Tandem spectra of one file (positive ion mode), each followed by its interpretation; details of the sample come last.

{"Id": 1, "PrecursorCharge": "1+", "PrecMz": 454.2436, "mass": [454.243, 334.201, 436.233, 408.239, 299.164, 173.060, 316.190, 362.195, 177.055, 313.119, 344.186, 199.076, 208.060, 380.206, 317.174, 281.154, 390.229, 392.242, 184.073, 213.091, 391.167, 161.060, 162.056, 287.056, 152.071, 301.178, 137.060, 318.208], "int": [1000, 253, 194, 188, 138, 80, 69, 43, 36, 33, 26, 23, 20, 18, 18, 17, 13, 12, 12, 11, 10, 10, 9, 9, 9, 8, 8, 8], "annotation": ["C23H36NO8+ (precursor)", "C19H28NO4+", "C23H34NO7+", "C22H34NO6+", "", "C11H9O2+", "C19H26NO3+", "C20H28NO5+", "C10H9O3+", "", "C20H26NO4+", "C13H11O2+", "C10H10NO4+", "C20H30NO6+", "C19H25O4+", "", "C22H32NO5+", "", "", "C14H13O2+", "", "", "", "", "", "", "", ""]}
Call: Likely formula C23H35NO8 ([M+H]+, ion C23H36NO8+). Eluted at 4.7 min.

{"Id": 2, "PrecursorCharge": "1+", "PrecMz": 536.1919, "mass": [149.060, 137.060, 309.112, 208.060, 506.182, 211.096, 162.055, 311.128, 455.149, 321.111, 425.138, 445.164, 323.128, 297.112, 151.075, 471.144, 85.029, 443.149, 206.045, 457.166, 129.055, 289.086, 164.070, 295.097, 161.060, 190.050, 71.050, 330.076], "int": [1000, 891, 687, 581, 513, 403, 386, 373, 343, 332, 317, 287, 273, 262, 255, 231, 205, 203, 196, 181, 180, 178, 158, 151, 151, 138, 113, 110], "annotation": ["C9H9O2+", "C8H9O2+", "C19H17O4+", "C10H10NO4+", "C28H28NO8+", "C11H15O4+", "C9H8NO2+", "C19H19O4+", "C28H23O6+", "C20H17O4+", "C27H21O5+", "C27H25O6+", "C20H19O4+", "C18H17O4+", "C9H11O2+", "C28H23O7+", "C4H5O2+", "C27H23O6+", "C10H8NO4+", "C28H25O6+", "C6H9O3+", "C19H13O3+", "C9H10NO2+", "C18H15O4+", "C10H9O2+", "C10H8NO3+", "C4H7O+", "C20H12NO4+"]}
Call: Tentative composition C29H30NO9+. Eluted at 4.6 min.

{"Id": 3, "PrecursorCharge": "1+", "PrecMz": 764.3132, "mass": [153.055, 357.133, 325.107, 339.123, 307.095, 369.135, 247.097, 167.070, 351.121, 387.145, 341.139, 216.079, 297.111, 191.070, 229.087, 327.123, 175.075, 151.076, 179.070, 187.076, 161.060, 125.060, 309.113, 111.044, 355.116, 339.081, 489.186, 337.107], "int": [1000, 922, 738, 486, 193, 135, 113, 95, 76, 72, 65, 56, 52, 50, 43, 43, 42, 41, 38, 37, 33, 33, 33, 30, 27, 26, 26, 25], "annotation": ["C8H9O3+", "C20H21O6+", "C19H17O5+", "C20H19O5+", "", "C24H19NO3+•", "C14H15O4+", "C9H11O3+", "", "C21H23O7+", "C20H21O5+", "", "", "C11H11O3+", "C14H13O3+", "C19H19O5+", "C11H11O2+", "C9H11O2+", "", "", "", "", "", "", "", "", "", ""]}
Call: Likely formula C37H46O16 ([M+NH4]+, ion C37H50NO16+). Likely class: 2-arylbenzofuran flavonoids. Eluted at 4.7 min.
Structure candidates for C37H46O16 [M+NH4]+, most likely first: 0.13 COc1cc(C(O)C(CO)Oc2c(OC)cc(C3Oc4c(OC)cc(C=CCO)cc4C3COC3OC(CO)C(O)C(O)C3O)cc2OC)ccc1O | 0.03 COc1cc(C(O)C(CO)Oc2c(OC)cc(C3Oc4c(OC)cc(C=CCO)cc4C3CO)cc2OC)ccc1OC1OC(CO)C(O)C(O)C1O (in silico) | 0.84 not listed

{"Id": 4, "PrecursorCharge": "1+", "PrecMz": 466.2439, "mass": [466.243, 208.060, 448.233, 420.238, 346.201, 328.191, 311.164, 163.063, 210.076, 304.053, 173.060, 374.196, 162.055, 329.175, 199.075, 303.050, 293.154, 164.071, 356.186, 198.076, 392.206, 402.227, 339.159, 176.070, 177.128, 313.180, 213.091, 187.075], "int": [1000, 416, 340, 242, 205, 136, 79, 76, 63, 60, 55, 55, 45, 31, 29, 26, 24, 22, 21, 20, 18, 17, 16, 14, 13, 13, 13, 12], "annotation": ["C24H36NO8+ (precursor)", "C10H10NO4+", "C24H34NO7+", "C23H34NO6+", "C20H28NO4+", "C20H26NO3+", "", "C9H9NO2+•", "C10H12NO4+", "", "C11H9O2+", "C21H28NO5+", "C9H8NO2+", "C20H25O4+", "C13H11O2+", "", "", "C9H10NO2+", "C21H26NO4+", "C9H12NO4+", "C21H30NO6+", "C23H32NO5+", "", "", "", "", "", ""]}
Call: Likely formula C24H35NO8 ([M+H]+, ion C24H36NO8+). Eluted at 4.7 min.

{"Id": 5, "PrecursorCharge": "1+", "PrecMz": 484.2545, "mass": [484.253, 224.092, 208.060, 466.243, 178.086, 448.234, 346.201, 420.237, 243.159, 162.055, 180.102, 328.190, 374.197, 161.060, 392.207, 164.071, 438.246, 163.076, 187.133], "int": [1000, 684, 602, 346, 201, 103, 67, 57, 46, 39, 37, 33, 28, 26, 19, 17, 15, 15, 14], "annotation": ["C24H38NO9+ (precursor)", "C11H14NO4+", "C10H10NO4+", "C24H36NO8+", "C10H12NO2+", "C24H34NO7+", "C20H28NO4+", "C23H34NO6+", "C13H23O4+", "C9H8NO2+", "C10H14NO2+", "", "C21H28NO5+", "", "", "", "", "", ""]}
Call: Composition C24H38NO9+; not identified further. Eluted at 4.5 min.

{"Id": 6, "PrecursorCharge": "1+", "PrecMz": 729.2759, "mass": [339.123, 153.055, 307.096, 351.122, 167.070, 341.138, 319.097, 187.075, 323.128, 229.086, 216.078, 309.112, 175.075, 161.060, 279.101, 321.112, 353.139, 191.070, 251.107, 189.054, 179.070, 147.044, 111.044, 308.104, 276.078, 137.060, 281.117, 125.060], "int": [1000, 655, 425, 333, 249, 114, 92, 83, 79, 78, 75, 69, 65, 62, 55, 54, 48, 43, 42, 38, 38, 34, 33, 31, 29, 27, 26, 25], "annotation": ["C20H19O5+", "C8H9O3+", "C19H15O4+", "C21H19O5+", "C9H11O3+", "C20H21O5+", "C20H15O4+", "C12H11O2+", "C20H19O4+", "C14H13O3+", "", "C19H17O4+", "C11H11O2+", "C10H9O2+", "C18H15O3+", "C20H17O4+", "C21H21O5+", "C11H11O3+", "C17H15O2+", "", "", "", "", "", "", "", "", ""]}
Call: Composition C37H45O15+; not identified further. Eluted at 4.8 min.

{"Id": 7, "PrecursorCharge": "1+", "PrecMz": 484.2539, "mass": [484.254, 224.092, 208.060, 466.244, 178.086, 448.234, 346.201, 420.238, 243.159, 328.191, 162.055, 180.102, 374.197, 311.163, 392.205, 161.059, 164.071, 187.133], "int": [1000, 640, 574, 315, 179, 75, 61, 54, 42, 36, 29, 29, 26, 20, 18, 16, 16, 16], "annotation": ["C24H38NO9+ (precursor)", "C11H14NO4+", "C10H10NO4+", "C24H36NO8+", "C10H12NO2+", "C24H34NO7+", "C20H28NO4+", "C23H34NO6+", "C13H23O4+", "", "C9H8NO2+", "C10H14NO2+", "C21H28NO5+", "", "", "", "", ""]}
Call: Composition C24H38NO9+; not identified further. Eluted at 4.6 min.

{"Id": 8, "PrecursorCharge": "1+", "PrecMz": 729.2756, "mass": [339.123, 153.055, 307.096, 351.123, 167.070, 341.139, 319.096, 175.075, 187.075, 216.078, 323.128, 309.111, 229.085, 279.102, 353.140, 161.059, 321.111, 251.107, 179.070, 147.044, 191.070, 137.060, 199.076, 111.044, 337.107, 281.117, 276.078, 311.127], "int": [1000, 613, 451, 318, 255, 130, 104, 88, 78, 77, 75, 69, 67, 62, 59, 50, 50, 44, 40, 39, 37, 37, 37, 34, 31, 29, 29, 28], "annotation": ["C20H19O5+", "C8H9O3+", "C19H15O4+", "C21H19O5+", "C9H11O3+", "C20H21O5+", "C20H15O4+", "C11H11O2+", "C12H11O2+", "", "C20H19O4+", "C19H17O4+", "C14H13O3+", "C18H15O3+", "C21H21O5+", "C10H9O2+", "C20H17O4+", "C17H15O2+", "", "", "", "", "", "", "", "", "", ""]}
Call: Composition C37H45O15+; not identified further. Eluted at 4.7 min.

{"Id": 9, "PrecursorCharge": "1+", "PrecMz": 484.2543, "mass": [484.252, 224.092, 208.060, 466.243, 178.086, 448.233, 346.201, 420.238, 243.159, 162.055, 328.191, 180.101, 374.198, 161.060, 322.201, 311.164, 392.206, 438.249, 187.133], "int": [1000, 647, 568, 317, 187, 72, 63, 45, 45, 32, 30, 28, 22, 21, 20, 17, 16, 15, 14], "annotation": ["C24H38NO9+ (precursor)", "C11H14NO4+", "C10H10NO4+", "C24H36NO8+", "C10H12NO2+", "C24H34NO7+", "C20H28NO4+", "C23H34NO6+", "C13H23O4+", "C9H8NO2+", "", "C10H14NO2+", "", "", "", "", "", "", ""]}
Call: Composition C24H38NO9+; not identified further. Eluted at 4.5 min.

{"Id": 10, "PrecursorCharge": "1+", "PrecMz": 484.2546, "mass": [484.252, 224.092, 208.060, 466.243, 178.086, 448.233, 303.050, 377.018, 85.029, 346.201, 420.238, 243.159, 328.191, 180.102, 162.055, 403.051, 374.196, 97.029, 127.039, 69.034, 161.060, 395.029, 392.208, 311.164, 164.071, 438.249, 187.133, 87.045], "int": [1000, 685, 631, 360, 207, 86, 82, 77, 73, 67, 48, 42, 38, 37, 36, 35, 31, 27, 24, 23, 23, 20, 20, 18, 18, 17, 17, 14], "annotation": ["C24H38NO9+ (precursor)", "C11H14NO4+", "C10H10NO4+", "C24H36NO8+", "C10H12NO2+", "C24H34NO7+", "", "", "C4H5O2+", "C20H28NO4+", "C23H34NO6+", "C13H23O4+", "", "C10H14NO2+", "C9H8NO2+", "", "C21H28NO5+", "", "", "", "", "", "", "", "", "", "", ""]}
Call: Composition C24H38NO9+; not identified further. Eluted at 4.6 min.

{"Id": 11, "PrecursorCharge": "1+", "PrecMz": 729.2756, "mass": [339.123, 153.055, 307.096, 351.122, 167.070, 341.138, 187.076, 319.097, 323.128, 216.078, 229.086, 309.112, 175.075, 279.102, 321.112, 161.060, 353.138, 191.070, 179.070, 251.106, 189.054, 281.116, 308.104, 147.044, 137.060, 264.079, 111.044, 369.134], "int": [1000, 624, 429, 312, 208, 109, 88, 80, 77, 71, 65, 65, 64, 56, 56, 49, 49, 48, 36, 35, 28, 27, 26, 26, 25, 24, 23, 23], "annotation": ["C20H19O5+", "C8H9O3+", "C19H15O4+", "C21H19O5+", "C9H11O3+", "C20H21O5+", "C12H11O2+", "C20H15O4+", "C20H19O4+", "", "C14H13O3+", "C19H17O4+", "C11H11O2+", "C18H15O3+", "C20H17O4+", "C10H9O2+", "C21H21O5+", "C11H11O3+", "", "", "", "", "", "", "", "", "", ""]}
Call: Composition C37H45O15+; not identified further. Eluted at 4.7 min.

{"Id": 12, "PrecursorCharge": "1+", "PrecMz": 729.2756, "mass": [339.123, 153.055, 307.096, 351.123, 167.070, 371.149, 341.138, 187.075, 319.096, 309.113, 323.128, 175.075, 191.070, 216.078, 321.112, 279.101, 161.060, 229.086, 353.138, 369.133, 137.060, 179.070, 111.044, 147.044, 285.077, 181.050, 189.054, 251.107], "int": [1000, 584, 402, 290, 281, 162, 136, 68, 67, 66, 63, 62, 61, 58, 57, 56, 56, 53, 52, 48, 44, 44, 38, 38, 35, 33, 33, 30], "annotation": ["C20H19O5+", "C8H9O3+", "C19H15O4+", "C21H19O5+", "C9H11O3+", "C21H23O6+", "C20H21O5+", "C12H11O2+", "C20H15O4+", "C19H17O4+", "C20H19O4+", "C11H11O2+", "C11H11O3+", "", "C20H17O4+", "C18H15O3+", "C10H9O2+", "C14H13O3+", "C21H21O5+", "C21H21O6+", "C8H9O2+", "C10H11O3+", "", "", "", "", "", ""]}
Call: Composition C37H45O15+; not identified further. Eluted at 4.8 min.

{"Id": 13, "PrecursorCharge": "1+", "PrecMz": 729.2764, "mass": [339.123, 153.055, 307.096, 167.070, 351.122, 357.133, 325.107, 341.139, 309.112, 187.075, 319.096, 229.086, 216.078, 175.075, 209.081, 323.128, 353.138, 279.102, 321.112, 161.060, 191.070, 251.106, 111.044, 369.133, 281.118, 179.070, 147.044, 308.103], "int": [1000, 859, 484, 322, 319, 154, 153, 151, 105, 101, 96, 94, 93, 91, 83, 77, 67, 63, 60, 53, 43, 43, 41, 40, 39, 36, 35, 34], "annotation": ["C20H19O5+", "C8H9O3+", "C19H15O4+", "C9H11O3+", "C21H19O5+", "C20H21O6+", "C19H17O5+", "C20H21O5+", "C19H17O4+", "C12H11O2+", "C20H15O4+", "C14H13O3+", "", "C11H11O2+", "C11H13O4+", "C20H19O4+", "C21H21O5+", "C18H15O3+", "C20H17O4+", "C10H9O2+", "C11H11O3+", "C17H15O2+", "C6H7O2+", "C21H21O6+", "", "", "", ""]}
Call: Composition C37H45O15+; not identified further. Eluted at 4.8 min.

{"Id": 14, "PrecursorCharge": "1+", "PrecMz": 484.2532, "mass": [484.254, 224.092, 208.060, 466.244, 178.086, 448.233, 346.201, 420.237, 243.159, 162.055, 180.102, 374.197, 328.190, 161.060, 187.133, 438.248, 392.206, 163.075], "int": [1000, 586, 499, 271, 153, 69, 59, 40, 36, 29, 25, 24, 23, 18, 14, 13, 12, 12], "annotation": ["C24H38NO9+ (precursor)", "C11H14NO4+", "C10H10NO4+", "C24H36NO8+", "C10H12NO2+", "C24H34NO7+", "C20H28NO4+", "C23H34NO6+", "C13H23O4+", "C9H8NO2+", "C10H14NO2+", "C21H28NO5+", "", "", "", "", "", ""]}
Call: Likely formula C24H37NO9 ([M+H]+, ion C24H38NO9+). Eluted at 4.6 min.

{"Id": 15, "PrecursorCharge": "1+", "PrecMz": 466.2439, "mass": [466.243, 448.233, 346.201, 420.238, 208.061, 328.191, 311.164, 173.060, 374.196, 329.174, 210.076, 163.063, 356.185, 162.055, 339.159, 161.060, 178.086, 293.154, 304.054, 199.075, 357.170, 402.226, 403.213, 313.180, 404.243, 176.070, 213.091, 164.071], "int": [1000, 294, 262, 253, 228, 226, 122, 84, 56, 53, 46, 43, 41, 37, 36, 32, 29, 29, 28, 24, 24, 24, 23, 21, 20, 18, 17, 16], "annotation": ["C24H36NO8+ (precursor)", "C24H34NO7+", "C20H28NO4+", "C23H34NO6+", "C10H10NO4+", "C20H26NO3+", "", "C11H9O2+", "C21H28NO5+", "C20H25O4+", "C10H12NO4+", "C9H9NO2+•", "C21H26NO4+", "C9H8NO2+", "C21H23O4+", "C10H9O2+", "C10H12NO2+", "", "", "C13H11O2+", "C21H25O5+", "", "C23H31O6+", "C20H25O3+", "C23H34NO5+", "C10H10NO2+", "C14H13O2+", "C9H10NO2+"]}
Call: Likely formula C24H35NO8 ([M+H]+, ion C24H36NO8+). Eluted at 4.8 min.

{"Id": 16, "PrecursorCharge": "1+", "PrecMz": 497.2019, "mass": [247.133, 229.122, 201.127, 187.112, 191.070, 141.018, 321.170, 215.055, 173.132, 211.112, 159.029, 85.029, 173.096, 121.065, 75.045, 303.160, 187.060, 233.065, 159.117, 137.060, 149.096, 135.080, 208.061, 97.029, 113.024, 109.065, 117.055, 109.029], "int": [1000, 907, 432, 337, 316, 187, 140, 117, 92, 74, 71, 71, 67, 66, 65, 60, 55, 52, 52, 44, 44, 41, 37, 37, 35, 32, 32, 31], "annotation": ["C15H19O3+", "C15H17O2+", "C14H17O+", "C13H15O+", "C11H11O3+", "C6H5O4+", "C18H25O5+", "C9H11O6+", "C13H17+", "C15H15O+", "C6H7O5+", "C4H5O2+", "C12H13O+", "C8H9O+", "C3H7O2+", "C18H23O4+", "C8H11O5+", "C9H13O7+", "C12H15+", "C8H9O2+", "C10H13O+", "C9H11O+", "", "", "", "", "", ""]}
Call: Tentative composition C24H33O11+. Eluted at 4.8 min.

{"Id": 17, "PrecursorCharge": "1+", "PrecMz": 466.2437, "mass": [466.243, 328.191, 346.201, 420.238, 448.232, 311.164, 173.060, 329.175, 208.060, 374.196, 356.185, 178.086, 339.159, 357.170, 161.060, 162.055, 403.211, 402.227, 199.075, 313.181, 293.153, 210.077, 301.180, 283.168, 310.180, 431.207, 175.076, 304.053], "int": [1000, 336, 266, 238, 196, 188, 119, 80, 74, 73, 70, 52, 47, 47, 46, 37, 36, 35, 32, 31, 29, 29, 28, 25, 24, 23, 23, 23], "annotation": ["C24H36NO8+ (precursor)", "C20H26NO3+", "C20H28NO4+", "C23H34NO6+", "C24H34NO7+", "", "C11H9O2+", "C20H25O4+", "C10H10NO4+", "C21H28NO5+", "C21H26NO4+", "C10H12NO2+", "C21H23O4+", "C21H25O5+", "C10H9O2+", "C9H8NO2+", "C23H31O6+", "C23H32NO5+", "C13H11O2+", "C20H25O3+", "", "C10H12NO4+", "C19H25O3+", "C19H23O2+", "", "C24H31O7+", "C11H11O2+", ""]}
Call: Likely formula C24H35NO8 ([M+H]+, ion C24H36NO8+). Eluted at 4.8 min.

{"Id": 18, "PrecursorCharge": "1+", "PrecMz": 729.2758, "mass": [339.123, 153.055, 307.096, 351.122, 167.070, 341.139, 309.112, 319.097, 187.075, 323.128, 229.086, 175.076, 216.078, 321.113, 353.138, 161.060, 279.101, 251.106, 179.071, 147.044, 191.070, 137.060, 111.044, 276.077, 308.105, 189.054, 264.079, 311.128], "int": [1000, 615, 392, 308, 220, 118, 86, 85, 80, 78, 68, 63, 63, 54, 46, 44, 44, 39, 38, 34, 33, 31, 30, 29, 26, 26, 24, 24], "annotation": ["C20H19O5+", "C8H9O3+", "C19H15O4+", "C21H19O5+", "C9H11O3+", "C20H21O5+", "C19H17O4+", "C20H15O4+", "C12H11O2+", "C20H19O4+", "C14H13O3+", "C11H11O2+", "", "C20H17O4+", "C21H21O5+", "C10H9O2+", "C18H15O3+", "", "", "", "", "", "", "", "", "", "", ""]}
Call: Composition C37H45O15+; not identified further. Eluted at 4.7 min.

{"Id": 19, "PrecursorCharge": "1+", "PrecMz": 764.3130, "mass": [153.055, 357.133, 325.107, 339.123, 307.096, 369.133, 247.097, 387.145, 167.070, 341.140, 351.123, 216.078, 175.076, 327.122, 179.071, 297.111, 191.070, 209.081, 337.106, 111.044, 187.075, 137.060, 133.029, 355.117, 566.192, 309.114, 125.060, 337.143], "int": [1000, 933, 705, 479, 174, 149, 108, 88, 83, 74, 71, 46, 43, 37, 37, 37, 36, 34, 33, 31, 30, 27, 25, 25, 24, 23, 22, 21], "annotation": ["C8H9O3+", "C20H21O6+", "C19H17O5+", "C20H19O5+", "C19H15O4+", "C21H21O6+", "C14H15O4+", "C21H23O7+", "C9H11O3+", "C20H21O5+", "C21H19O5+", "", "C11H11O2+", "", "", "", "", "", "", "", "", "", "", "", "", "", "", ""]}
Call: Likely formula C37H46O16 ([M+NH4]+, ion C37H50NO16+). Likely class: 2-arylbenzofuran flavonoids. Eluted at 4.7 min.
Structure candidates for C37H46O16 [M+NH4]+, most likely first: 0.13 COc1cc(C(O)C(CO)Oc2c(OC)cc(C3Oc4c(OC)cc(C=CCO)cc4C3COC3OC(CO)C(O)C(O)C3O)cc2OC)ccc1O | 0.03 COc1cc(C(O)C(CO)Oc2c(OC)cc(C3Oc4c(OC)cc(C=CCO)cc4C3CO)cc2OC)ccc1OC1OC(CO)C(O)C(O)C1O (in silico) | 0.84 not listed

{"Id": 20, "PrecursorCharge": "1+", "PrecMz": 484.2544, "mass": [484.253, 224.092, 208.060, 466.244, 178.086, 448.233, 346.201, 420.238, 243.159, 162.055, 180.102, 328.191, 374.197, 161.060, 164.070, 311.164, 392.208, 404.244, 438.248], "int": [1000, 696, 627, 315, 191, 76, 63, 54, 44, 40, 34, 33, 28, 23, 17, 17, 16, 14, 14], "annotation": ["C24H38NO9+ (precursor)", "C11H14NO4+", "C10H10NO4+", "C24H36NO8+", "C10H12NO2+", "C24H34NO7+", "C20H28NO4+", "C23H34NO6+", "C13H23O4+", "C9H8NO2+", "C10H14NO2+", "", "C21H28NO5+", "", "", "", "", "", ""]}
Call: Composition C24H38NO9+; not identified further. Eluted at 4.5 min.

{"Id": 21, "PrecursorCharge": "1+", "PrecMz": 466.2438, "mass": [466.243, 448.233, 208.060, 420.238, 346.201, 328.191, 311.164, 173.060, 210.076, 374.196, 163.063, 329.174, 162.055, 304.052, 402.228, 356.185, 199.075, 339.159, 404.245, 164.070, 293.153, 313.180, 178.087, 161.060, 403.212, 175.075, 176.070, 357.168], "int": [1000, 384, 372, 236, 227, 188, 110, 71, 62, 61, 54, 48, 48, 41, 36, 30, 29, 27, 24, 23, 23, 23, 20, 20, 19, 19, 18, 17], "annotation": ["C24H36NO8+ (precursor)", "C24H34NO7+", "C10H10NO4+", "C23H34NO6+", "C20H28NO4+", "C20H26NO3+", "", "C11H9O2+", "C10H12NO4+", "C21H28NO5+", "C9H9NO2+•", "C20H25O4+", "C9H8NO2+", "", "C23H32NO5+", "C21H26NO4+", "C13H11O2+", "C21H23O4+", "", "C9H10NO2+", "", "C20H25O3+", "C10H12NO2+", "C10H9O2+", "C23H31O6+", "C11H11O2+", "C10H10NO2+", ""]}
Call: Likely formula C24H35NO8 ([M+H]+, ion C24H36NO8+). Eluted at 4.8 min.

{"Id": 22, "PrecursorCharge": "1+", "PrecMz": 466.2439, "mass": [466.243, 208.060, 448.233, 420.238, 346.201, 328.190, 311.164, 163.063, 210.076, 173.060, 374.196, 162.055, 329.175, 199.075, 356.185, 164.071, 293.153, 402.227, 304.052, 392.205, 198.076, 339.158, 187.075, 176.070, 403.211, 161.060, 213.091, 177.127], "int": [1000, 428, 300, 243, 193, 145, 79, 71, 56, 53, 53, 52, 28, 26, 23, 23, 22, 19, 17, 17, 16, 15, 14, 14, 13, 13, 13, 12], "annotation": ["C24H36NO8+ (precursor)", "C10H10NO4+", "C24H34NO7+", "C23H34NO6+", "C20H28NO4+", "C20H26NO3+", "", "C9H9NO2+•", "C10H12NO4+", "C11H9O2+", "C21H28NO5+", "C9H8NO2+", "C20H25O4+", "C13H11O2+", "C21H26NO4+", "C9H10NO2+", "", "C23H32NO5+", "", "", "", "", "", "", "", "", "", ""]}
Call: Likely formula C24H35NO8 ([M+H]+, ion C24H36NO8+). Eluted at 4.7 min.

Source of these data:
Organism: Baptisia
Instrument: Orbitrap Fusion
Setting: botanical garden, adult live plants
Project: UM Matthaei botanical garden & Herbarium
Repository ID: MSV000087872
